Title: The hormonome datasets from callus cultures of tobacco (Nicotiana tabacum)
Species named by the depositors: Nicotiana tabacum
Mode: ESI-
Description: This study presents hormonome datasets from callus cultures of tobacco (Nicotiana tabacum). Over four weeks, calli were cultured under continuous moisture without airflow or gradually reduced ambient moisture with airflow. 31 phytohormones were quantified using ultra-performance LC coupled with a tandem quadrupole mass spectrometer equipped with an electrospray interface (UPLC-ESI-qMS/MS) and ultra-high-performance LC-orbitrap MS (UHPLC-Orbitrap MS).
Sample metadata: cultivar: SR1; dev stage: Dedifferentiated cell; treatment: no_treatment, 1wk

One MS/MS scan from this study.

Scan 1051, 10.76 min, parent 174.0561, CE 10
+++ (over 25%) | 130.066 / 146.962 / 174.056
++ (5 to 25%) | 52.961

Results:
1051 (174.0561): C10H8NO2-; most likely C10H9NO2 as [M-H]-. No structure assigned. (p = 0.94).
Candidates for C10H9NO2 [M-H]-, with the chance of each: Indole-3-acetic acid, O=C(O)Cc1c[nH]c2ccccc12: 0.11; 4-(1-cyanoethyl)benzoic acid, CC(C#N)c1ccc(C(=O)O)cc1: 0.04; indole-1-acetic acid, O=C(O)Cn1ccc2ccccc21: 0.04; something else: 0.81
